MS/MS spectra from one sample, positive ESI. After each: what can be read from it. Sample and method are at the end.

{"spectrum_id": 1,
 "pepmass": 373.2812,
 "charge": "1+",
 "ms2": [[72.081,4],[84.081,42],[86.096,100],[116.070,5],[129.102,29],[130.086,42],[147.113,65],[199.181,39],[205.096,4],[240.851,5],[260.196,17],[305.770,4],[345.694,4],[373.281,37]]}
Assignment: Level 2: isoleucylisoleucyllysine | C18H36N4O4 | [M+H]+ | CCC(C)C(N)C(=O)NC(C(=O)NC(CCCCN)C(=O)O)C(C)CC Regioisomers cannot be ruled out by MS2. Belongs to Organic Polymers / Polypeptides. RT = 0.5 min.
Annotated peaks: 373.281: precursor; 260.196: C12H26N3O3+; 199.181: C11H23N2O+; 147.113: C6H15N2O2+; 130.086: C6H12NO2+; 129.102: C6H13N2O+; 116.070: C5H10NO2+; 86.096: C5H12N+; 84.081: C5H10N+; 72.081: C4H10N+

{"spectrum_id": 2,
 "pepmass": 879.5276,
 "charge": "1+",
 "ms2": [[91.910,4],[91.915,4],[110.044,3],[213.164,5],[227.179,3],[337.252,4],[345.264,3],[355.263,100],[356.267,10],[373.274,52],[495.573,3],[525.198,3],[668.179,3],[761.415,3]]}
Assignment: Unknown. RT = 4.3 min

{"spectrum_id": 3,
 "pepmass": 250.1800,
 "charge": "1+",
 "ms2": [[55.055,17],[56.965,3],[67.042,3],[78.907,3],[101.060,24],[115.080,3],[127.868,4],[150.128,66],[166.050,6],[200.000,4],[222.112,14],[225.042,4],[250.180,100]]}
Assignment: The ion is C15H24NO2+. RT = 2.9 min.
Annotated peaks: 250.180: precursor; 150.128: C10H16N+; 101.060: C5H9O2+; 55.055: C4H7+

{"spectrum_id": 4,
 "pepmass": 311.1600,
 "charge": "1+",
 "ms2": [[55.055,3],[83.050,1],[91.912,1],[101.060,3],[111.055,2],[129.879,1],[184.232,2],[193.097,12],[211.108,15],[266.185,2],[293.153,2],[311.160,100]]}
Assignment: Best ion formula, uncertain: C15H23N2O5+. RT = 2.3 min.
Candidates for C15H22N2O5 [M+H]+, with the chance of each: 31% 5-[[3-(4-carboxybutoxy)-2-pyridinyl]amino]pentanoic acid, O=C(O)CCCCNc1ncccc1OCCCCC(=O)O; 3% O=C(O)CCCCN(CCCCC(=O)O)c1ncccc1O (in silico); 66% not listed
Annotated peaks: 311.160: precursor; 211.108: C10H15N2O3+; 193.097: C10H13N2O2+; 111.055: C5H7N2O+; 101.060: C5H9O2+; 83.050: C5H7O+; 55.055: C4H7+

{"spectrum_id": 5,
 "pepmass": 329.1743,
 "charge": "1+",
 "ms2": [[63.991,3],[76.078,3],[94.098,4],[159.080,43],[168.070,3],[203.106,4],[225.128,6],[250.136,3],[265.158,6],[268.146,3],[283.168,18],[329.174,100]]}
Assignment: The ion is C20H25O4+. RT = 3.3 min.
Annotated peaks: 329.174: precursor; 283.168: C19H23O2+; 265.158: C19H21O+; 225.128: C16H17O+; 203.106: C13H15O2+; 159.080: C11H11O+

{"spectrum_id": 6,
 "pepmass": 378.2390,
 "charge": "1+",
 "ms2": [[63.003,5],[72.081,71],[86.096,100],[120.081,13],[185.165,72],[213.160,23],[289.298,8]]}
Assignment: Likely formula C20H31N3O4 ([M+H]+, ion C20H32N3O4+). Likely class: Polypeptides. RT = 3.1 min.
Candidates for C20H31N3O4 [M+H]+, with the chance of each: 44% Ile-Val-Phe, CCC(C)C(N)C(=O)NC(C(=O)NC(Cc1ccccc1)C(=O)O)C(C)C; 4% Leu-Val-Phe, CC(C)CC(N)C(=O)NC(C(=O)NC(Cc1ccccc1)C(=O)O)C(C)C; 3% Val-Ile-Phe, CCC(C)C(NC(=O)C(N)C(C)C)C(=O)NC(Cc1ccccc1)C(=O)O; 49% not listed
Annotated peaks: 213.160: C11H21N2O2+; 185.165: C10H21N2O+; 120.081: C8H10N+; 86.096: C5H12N+; 72.081: C4H10N+

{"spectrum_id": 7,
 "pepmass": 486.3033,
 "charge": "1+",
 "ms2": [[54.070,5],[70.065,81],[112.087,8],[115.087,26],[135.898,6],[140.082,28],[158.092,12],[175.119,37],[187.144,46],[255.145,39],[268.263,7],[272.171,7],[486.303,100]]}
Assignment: Likely formula C21H39N7O6 ([M+H]+, ion C21H40N7O6+). Likely class: Polypeptides. RT = 0.5 min.
Annotated peaks: 486.303: precursor; 272.171: C11H22N5O3+; 268.263: C17H34NO+; 255.145: C11H19N4O3+; 187.144: C9H19N2O2+; 175.119: C6H15N4O2+; 158.092: C6H12N3O2+; 140.082: C6H10N3O+; 115.087: C5H11N2O+; 112.087: C5H10N3+; 70.065: C4H8N+

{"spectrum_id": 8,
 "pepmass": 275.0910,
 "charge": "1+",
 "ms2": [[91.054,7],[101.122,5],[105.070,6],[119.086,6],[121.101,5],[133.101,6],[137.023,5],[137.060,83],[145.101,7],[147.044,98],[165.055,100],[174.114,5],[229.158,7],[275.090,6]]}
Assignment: Likely formula C15H14O5 ([M+H]+, ion C15H15O5+). Likely class: Stilbenes. RT = 4.0 min.
Candidates for C15H14O5 [M+H]+, with the chance of each: 17% 1,2-bis(3,4-dihydroxyphenyl)propan-1-one, CC(C(=O)c1ccc(O)c(O)c1)c1ccc(O)c(O)c1; 83% not listed
Annotated peaks: 275.090: precursor; 165.055: C9H9O3+; 147.044: C9H7O2+; 145.101: C11H13+; 137.060: C8H9O2+; 137.023: C7H5O3+; 119.086: C9H11+; 105.070: C8H9+; 91.054: C7H7+

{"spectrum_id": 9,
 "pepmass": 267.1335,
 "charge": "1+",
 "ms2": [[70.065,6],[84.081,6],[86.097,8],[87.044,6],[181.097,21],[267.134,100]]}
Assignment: Likely formula C13H18N2O4 ([M+H]+, ion C13H19N2O4+). RT = 0.6 min.
Candidates for C13H18N2O4 [M+H]+, with the chance of each: 11% COC(=O)CCn1cc2c(n1)CCC1(C2)OCCO1; 89% not listed
Annotated peaks: 267.134: precursor; 181.097: C9H13N2O2+; 87.044: C4H7O2+; 86.097: C5H12N+; 84.081: C5H10N+; 70.065: C4H8N+

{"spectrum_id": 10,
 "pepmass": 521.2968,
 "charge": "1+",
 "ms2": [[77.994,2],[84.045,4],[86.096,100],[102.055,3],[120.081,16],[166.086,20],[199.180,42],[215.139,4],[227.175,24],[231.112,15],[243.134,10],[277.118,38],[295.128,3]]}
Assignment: Likely formula C26H40N4O7 ([M+H]+, ion C26H41N4O7+). RT = 3.4 min.
Candidates for C26H40N4O7 [M+H]+, with the chance of each: 11% CCC(C)C(N)C(=O)NC(C(=O)NC(CCC(=O)O)C(=O)NC(Cc1ccccc1)C(=O)O)C(C)CC (in silico); 4% CCC(C)C(N)C(=O)NC(CC(C)C)C(=O)NC(CCC(=O)O)C(=O)NC(Cc1ccccc1)C(=O)O (in silico); 4% CCC(C)C(NC(=O)C(N)CC(C)C)C(=O)NC(CCC(=O)O)C(=O)NC(Cc1ccccc1)C(=O)O (in silico); 81% not listed
Annotated peaks: 277.118: C14H17N2O4+; 243.134: C11H19N2O4+; 231.112: C13H15N2O2+; 227.175: C12H23N2O2+; 199.180: C11H23N2O+; 166.086: C9H12NO2+; 120.081: C8H10N+; 86.096: C5H12N+; 84.045: C4H6NO+

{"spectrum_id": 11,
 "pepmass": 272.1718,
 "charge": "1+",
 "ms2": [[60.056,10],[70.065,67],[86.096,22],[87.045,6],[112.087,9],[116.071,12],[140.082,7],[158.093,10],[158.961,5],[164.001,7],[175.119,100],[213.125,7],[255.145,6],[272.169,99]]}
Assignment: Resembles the [M+H]+ spectrum of 2-(2-amino-5-carbamimidamidopentanamido)-3-methylpentanoic acid (CCC(C)C(NC(=O)C(N)CCCN=C(N)N)C(=O)O, m/z 288.2030); the precursor differs by -CH4. So [M+H]+ of C11H21N5O3. Treat the relationship as a lead only. RT = 0.5 min.
Annotated peaks: 272.169: precursor; 255.145: C11H19N4O3+; 175.119: C6H15N4O2+; 158.093: C6H12N3O2+; 140.082: C6H10N3O+; 116.071: C5H10NO2+; 112.087: C5H10N3+; 86.096: C5H12N+; 70.065: C4H8N+

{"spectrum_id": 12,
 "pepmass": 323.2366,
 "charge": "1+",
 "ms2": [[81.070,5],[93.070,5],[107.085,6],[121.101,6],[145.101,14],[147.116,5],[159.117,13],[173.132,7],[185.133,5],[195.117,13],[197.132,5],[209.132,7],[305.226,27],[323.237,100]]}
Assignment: The ion is C23H31O+. RT = 4.4 min.
Annotated peaks: 323.237: precursor; 305.226: C23H29+; 209.132: C16H17+; 197.132: C15H17+; 195.117: C15H15+; 185.133: C14H17+; 173.132: C13H17+; 159.117: C12H15+; 147.116: C11H15+; 145.101: C11H13+; 121.101: C9H13+; 107.085: C8H11+; 93.070: C7H9+; 81.070: C6H9+

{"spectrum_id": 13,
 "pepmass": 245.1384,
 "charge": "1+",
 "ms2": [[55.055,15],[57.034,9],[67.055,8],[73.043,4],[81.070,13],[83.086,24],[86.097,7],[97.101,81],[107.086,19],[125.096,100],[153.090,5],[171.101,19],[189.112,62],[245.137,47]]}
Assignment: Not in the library, but it fragments like Diethyl 2-methyl-3-oxosuccinate (CCOC(=O)C(=O)C(C)C(=O)OCC) offset by +42.0470 = +C3H6. Ion C12H21O5+, neutral C12H20O5. The link is tentative. RT = 3.0 min.
Annotated peaks: 245.137: precursor; 189.112: C9H17O4+; 171.101: C9H15O3+; 153.090: C9H13O2+; 125.096: C8H13O+; 107.086: C8H11+; 97.101: C7H13+; 83.086: C6H11+; 81.070: C6H9+; 67.055: C5H7+; 57.034: C3H5O+; 55.055: C4H7+

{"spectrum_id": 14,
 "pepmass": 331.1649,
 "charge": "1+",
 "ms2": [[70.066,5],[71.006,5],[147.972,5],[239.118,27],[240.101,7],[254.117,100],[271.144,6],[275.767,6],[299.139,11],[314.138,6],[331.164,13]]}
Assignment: Best ion formula, uncertain: C18H23N2O4+. RT = 2.4 min.
Annotated peaks: 331.164: precursor; 314.138: C18H20NO4+; 299.139: C17H19N2O3+; 271.144: C16H19N2O2+; 254.117: C16H16NO2+; 240.101: C15H14NO2+; 239.118: C15H15N2O+; 70.066: C4H8N+

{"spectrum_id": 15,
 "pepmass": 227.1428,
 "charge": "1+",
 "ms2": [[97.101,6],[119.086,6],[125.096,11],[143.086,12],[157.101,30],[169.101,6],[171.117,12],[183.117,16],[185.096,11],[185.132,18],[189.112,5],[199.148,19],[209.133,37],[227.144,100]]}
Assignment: The ion is C16H19O+. RT = 4.6 min.
Annotated peaks: 227.144: precursor; 209.133: C16H17+; 199.148: C15H19+; 185.132: C14H17+; 185.096: C13H13O+; 183.117: C14H15+; 171.117: C13H15+; 169.101: C13H13+; 157.101: C12H13+; 143.086: C11H11+; 125.096: C8H13O+; 119.086: C9H11+; 97.101: C7H13+

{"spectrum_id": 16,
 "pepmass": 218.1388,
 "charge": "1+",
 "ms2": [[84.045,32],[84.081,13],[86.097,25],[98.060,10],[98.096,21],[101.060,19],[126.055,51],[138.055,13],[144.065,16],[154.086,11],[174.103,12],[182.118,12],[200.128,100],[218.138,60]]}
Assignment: The ion is C10H20NO4+. RT = 0.4 min.
Annotated peaks: 218.138: precursor; 200.128: C10H18NO3+; 182.118: C10H16NO2+; 154.086: C8H12NO2+; 144.065: C6H10NO3+; 138.055: C7H8NO2+; 101.060: C5H9O2+; 98.096: C6H12N+; 98.060: C5H8NO+; 86.097: C5H12N+; 84.081: C5H10N+; 84.045: C4H6NO+

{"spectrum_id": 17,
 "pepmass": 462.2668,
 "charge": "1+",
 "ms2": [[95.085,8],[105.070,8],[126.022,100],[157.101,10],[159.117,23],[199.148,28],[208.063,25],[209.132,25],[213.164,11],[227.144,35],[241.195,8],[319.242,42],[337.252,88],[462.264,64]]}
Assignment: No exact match. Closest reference: taurohyocholic acid, CC(CCC(=O)NCCS(=O)(=O)O)C1CCC2C3C(O)C(O)C4CC(O)CCC4(C)C3CCC12C ([M+H-2H2O]+ 480.2778), shifted by -18.0106 (-H2O). That gives C26H40NO4S+. The formula is firmer than the structure. RT = 4.0 min.
Annotated peaks: 462.264: precursor; 337.252: C24H33O+; 319.242: C24H31+; 227.144: C16H19O+; 213.164: C16H21+; 209.132: C16H17+; 208.063: C7H14NO4S+; 199.148: C15H19+; 159.117: C12H15+; 157.101: C12H13+; 126.022: C2H8NO3S+; 105.070: C8H9+; 95.085: C7H11+

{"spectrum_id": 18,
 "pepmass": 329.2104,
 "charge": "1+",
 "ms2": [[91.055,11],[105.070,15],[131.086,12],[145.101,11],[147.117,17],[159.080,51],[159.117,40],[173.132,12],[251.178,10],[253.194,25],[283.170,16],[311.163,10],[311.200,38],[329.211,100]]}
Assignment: The ion is C21H29O3+. RT = 3.4 min.
Annotated peaks: 329.211: precursor; 311.200: C21H27O2+; 283.170: C19H23O2+; 253.194: C19H25+; 173.132: C13H17+; 159.117: C12H15+; 159.080: C11H11O+; 147.117: C11H15+; 145.101: C11H13+; 131.086: C10H11+; 105.070: C8H9+; 91.055: C7H7+

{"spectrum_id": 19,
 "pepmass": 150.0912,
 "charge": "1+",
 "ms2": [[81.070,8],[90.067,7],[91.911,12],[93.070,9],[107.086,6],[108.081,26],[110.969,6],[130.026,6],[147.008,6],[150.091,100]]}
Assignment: The ion is C9H12NO+. This ion alone may not settle the call. RT = 3.7 min.
Annotated peaks: 150.091: precursor; 108.081: C7H10N+; 107.086: C8H11+; 93.070: C7H9+; 81.070: C6H9+

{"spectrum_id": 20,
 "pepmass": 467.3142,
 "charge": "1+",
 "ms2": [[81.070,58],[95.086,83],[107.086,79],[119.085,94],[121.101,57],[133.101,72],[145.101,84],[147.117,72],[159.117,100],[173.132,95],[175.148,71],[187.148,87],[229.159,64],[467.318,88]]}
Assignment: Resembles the [M+H-H2O]+ spectrum of Asiatic Acid (CC1CCC2(C(=O)O)CCC3(C)C(=CCC4C5(C)CC(O)C(O)C(C)(CO)C5CCC43C)C2C1C, m/z 471.3469); the precursor differs by -H4. That gives C30H43O4+. The link is tentative. RT = 4.6 min.
Annotated peaks: 467.318: precursor; 187.148: C14H19+; 175.148: C13H19+; 173.132: C13H17+; 159.117: C12H15+; 147.117: C11H15+; 145.101: C11H13+; 133.101: C10H13+; 121.101: C9H13+; 119.085: C9H11+; 107.086: C8H11+; 95.086: C7H11+; 81.070: C6H9+

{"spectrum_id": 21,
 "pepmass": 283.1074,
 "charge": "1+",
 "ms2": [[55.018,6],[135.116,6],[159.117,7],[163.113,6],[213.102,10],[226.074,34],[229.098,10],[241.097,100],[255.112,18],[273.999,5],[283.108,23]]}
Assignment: Best ion formula, uncertain: C16H15N2O3+. This ion alone may not settle the call. RT = 3.6 min.
Annotated peaks: 283.108: precursor; 255.112: C15H15N2O2+; 241.097: C14H13N2O2+; 226.074: C13H10N2O2+•; 213.102: C13H13N2O+; 55.018: C3H3O+

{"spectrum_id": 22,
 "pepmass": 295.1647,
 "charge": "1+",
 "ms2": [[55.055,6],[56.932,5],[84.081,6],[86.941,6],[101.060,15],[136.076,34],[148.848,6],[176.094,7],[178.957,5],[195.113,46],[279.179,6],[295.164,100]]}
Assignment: The ion is C15H23N2O4+. RT = 1.9 min.
Annotated peaks: 295.164: precursor; 195.113: C10H15N2O2+; 176.094: C10H12N2O+•; 136.076: C8H10NO+; 101.060: C5H9O2+; 84.081: C5H10N+; 55.055: C4H7+

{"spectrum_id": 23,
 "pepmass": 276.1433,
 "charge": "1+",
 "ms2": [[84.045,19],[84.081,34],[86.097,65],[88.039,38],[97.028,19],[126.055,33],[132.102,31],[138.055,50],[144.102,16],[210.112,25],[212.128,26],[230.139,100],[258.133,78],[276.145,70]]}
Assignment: The ion is C12H22NO6+. Likely class: Carboxylic acids and derivatives. RT = 0.4 min.
Candidates for C12H23NO7 [M+H-H2O]+, with the chance of each: 25% CC(C)CC(NC(C=O)C(O)C(O)C(O)CO)C(=O)O; 6% CC(C)CC(NCC(=O)C(O)C(O)C(O)CO)C(=O)O; 69% not listed
Annotated peaks: 276.145: precursor; 258.133: C12H20NO5+; 230.139: C11H20NO4+; 212.128: C11H18NO3+; 210.112: C11H16NO3+; 144.102: C7H14NO2+; 138.055: C7H8NO2+; 132.102: C6H14NO2+; 126.055: C6H8NO2+; 97.028: C5H5O2+; 88.039: C3H6NO2+; 86.097: C5H12N+; 84.081: C5H10N+; 84.045: C4H6NO+

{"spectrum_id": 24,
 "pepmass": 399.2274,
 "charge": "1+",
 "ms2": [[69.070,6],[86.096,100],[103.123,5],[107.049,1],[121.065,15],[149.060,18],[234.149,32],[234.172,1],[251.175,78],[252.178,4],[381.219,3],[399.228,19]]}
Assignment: Likely formula C23H30N2O4 ([M+H]+, ion C23H31N2O4+). Likely class: Phenols. RT = 3.7 min.
Annotated peaks: 399.228: precursor; 251.175: C14H23N2O2+; 234.149: C14H20NO2+; 149.060: C9H9O2+; 121.065: C8H9O+; 103.123: C5H15N2+; 86.096: C5H12N+; 69.070: C5H9+

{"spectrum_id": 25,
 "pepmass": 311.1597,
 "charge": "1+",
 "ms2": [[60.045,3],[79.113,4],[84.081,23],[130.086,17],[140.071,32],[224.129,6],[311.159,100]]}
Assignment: The ion is C15H23N2O5+. Likely class: Carboxylic acids and derivatives. RT = 0.8 min.
Annotated peaks: 311.159: precursor; 140.071: C7H10NO2+; 130.086: C6H12NO2+; 84.081: C5H10N+; 60.045: C2H6NO+

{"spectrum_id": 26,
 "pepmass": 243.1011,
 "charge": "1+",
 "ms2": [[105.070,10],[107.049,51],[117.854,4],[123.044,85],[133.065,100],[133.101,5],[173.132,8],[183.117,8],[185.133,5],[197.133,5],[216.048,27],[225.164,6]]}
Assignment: The ion is C15H15O3+. Likely class: Isoflavonoids. RT = 4.2 min.
Annotated peaks: 133.065: C9H9O+; 123.044: C7H7O2+; 107.049: C7H7O+; 105.070: C8H9+

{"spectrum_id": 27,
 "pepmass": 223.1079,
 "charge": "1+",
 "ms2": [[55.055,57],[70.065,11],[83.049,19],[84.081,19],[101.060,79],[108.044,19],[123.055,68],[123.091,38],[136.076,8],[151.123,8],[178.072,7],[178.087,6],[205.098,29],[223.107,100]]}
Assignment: The ion is C11H15N2O3+. RT = 0.4 min.
Annotated peaks: 223.107: precursor; 205.098: C11H13N2O2+; 178.087: C10H12NO2+; 151.123: C9H15N2+; 136.076: C8H10NO+; 123.091: C7H11N2+; 123.055: C6H7N2O+; 108.044: C6H6NO+; 101.060: C5H9O2+; 84.081: C5H10N+; 83.049: C5H7O+; 70.065: C4H8N+; 55.055: C4H7+

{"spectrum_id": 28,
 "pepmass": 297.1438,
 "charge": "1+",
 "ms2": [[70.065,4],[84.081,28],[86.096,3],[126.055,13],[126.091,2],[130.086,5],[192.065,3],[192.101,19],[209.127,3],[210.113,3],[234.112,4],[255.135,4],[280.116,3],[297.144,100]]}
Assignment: Likely formula C14H20N2O5 ([M+H]+, ion C14H21N2O5+). Likely class: Carboxylic acids and derivatives. RT = 0.6 min.
Candidates for C14H20N2O5 [M+H]+, with the chance of each: 11% CC(=O)NC(CCCCn1cc(O)c(=O)cc1C)C(=O)O (in silico); 7% CC(=O)NC(CCCCn1ccc(=O)c(O)c1C)C(=O)O (in silico); 82% not listed
Annotated peaks: 297.144: precursor; 255.135: C12H19N2O4+; 234.112: C13H16NO3+; 210.113: C11H16NO3+; 192.101: C11H14NO2+; 192.065: C10H10NO3+; 130.086: C6H12NO2+; 126.091: C7H12NO+; 126.055: C6H8NO2+; 86.096: C5H12N+; 84.081: C5H10N+; 70.065: C4H8N+

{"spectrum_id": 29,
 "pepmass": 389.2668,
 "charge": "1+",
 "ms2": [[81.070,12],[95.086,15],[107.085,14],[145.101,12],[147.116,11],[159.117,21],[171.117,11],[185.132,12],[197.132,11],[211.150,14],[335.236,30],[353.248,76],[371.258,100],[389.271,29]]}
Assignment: The ion is C24H37O4+. Likely class: Steroids and steroid derivatives. RT = 4.2 min.
Annotated peaks: 389.271: precursor; 371.258: C24H35O3+; 353.248: C24H33O2+; 335.236: C24H31O+; 197.132: C15H17+; 185.132: C14H17+; 171.117: C13H15+; 159.117: C12H15+; 147.116: C11H15+; 145.101: C11H13+; 107.085: C8H11+; 95.086: C7H11+; 81.070: C6H9+

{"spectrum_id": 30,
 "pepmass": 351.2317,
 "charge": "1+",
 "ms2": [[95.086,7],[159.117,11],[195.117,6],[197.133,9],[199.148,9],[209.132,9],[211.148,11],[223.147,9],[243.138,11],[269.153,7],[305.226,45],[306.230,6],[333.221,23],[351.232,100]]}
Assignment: The ion is C24H31O2+. Likely class: Steroids and steroid derivatives. RT = 4.4 min.
Annotated peaks: 351.232: precursor; 333.221: C24H29O+; 305.226: C23H29+; 269.153: C18H21O2+; 243.138: C16H19O2+; 223.147: C17H19+; 211.148: C16H19+; 209.132: C16H17+; 199.148: C15H19+; 197.133: C15H17+; 195.117: C15H15+; 159.117: C12H15+; 95.086: C7H11+

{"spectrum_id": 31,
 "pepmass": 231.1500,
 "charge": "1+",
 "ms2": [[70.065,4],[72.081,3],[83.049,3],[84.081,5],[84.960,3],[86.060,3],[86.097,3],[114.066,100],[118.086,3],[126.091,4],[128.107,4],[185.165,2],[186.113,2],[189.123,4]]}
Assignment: No annotation. RT = 0.5 min

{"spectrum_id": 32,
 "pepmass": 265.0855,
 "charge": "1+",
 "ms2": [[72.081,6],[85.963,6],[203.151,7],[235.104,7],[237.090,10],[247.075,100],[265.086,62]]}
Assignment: The ion is C17H13O3+. RT = 3.2 min.
Annotated peaks: 265.086: precursor; 247.075: C17H11O2+; 237.090: C16H13O2+

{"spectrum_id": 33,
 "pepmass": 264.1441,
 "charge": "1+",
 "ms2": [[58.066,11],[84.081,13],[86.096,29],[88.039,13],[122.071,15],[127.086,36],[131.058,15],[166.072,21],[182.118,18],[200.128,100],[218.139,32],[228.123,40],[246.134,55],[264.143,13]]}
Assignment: Best ion formula, uncertain: C11H22NO6+. RT = 0.4 min.
Candidates for C11H21NO6 [M+H]+, with the chance of each: 32% CC(C)CC(NCC(=O)C(O)C(O)CO)C(=O)O; 68% not listed
Annotated peaks: 264.143: precursor; 246.134: C11H20NO5+; 228.123: C11H18NO4+; 218.139: C10H20NO4+; 200.128: C10H18NO3+; 182.118: C10H16NO2+; 88.039: C3H6NO2+; 86.096: C5H12N+; 84.081: C5H10N+; 58.066: C3H8N+

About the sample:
Source: Mus musculus
Mass spectrometer: Q Exactive
Preparation in this study: Fecal pellets extracted in 50% methanol with bead homogenization, dried and resuspended in 50% methanol with sulfadimethoxine. Injected 5 uL on a C18 Kinetex column, water/acetonitrile with formic acid, Q Exactive positive mode DDA.
Sample metadata: time: day -1; method: C18 reverse phase, positive mode, Q Exactive; social defeat: SD; material: feces; setting: normal light:dark cycle; treatment: vehicle (borate-buffered saline); latitude and longitude as deposited: 40.10 N, 107.25 W; strain: C57BL/6N
Data set: ONR Primary - Stool
Accession: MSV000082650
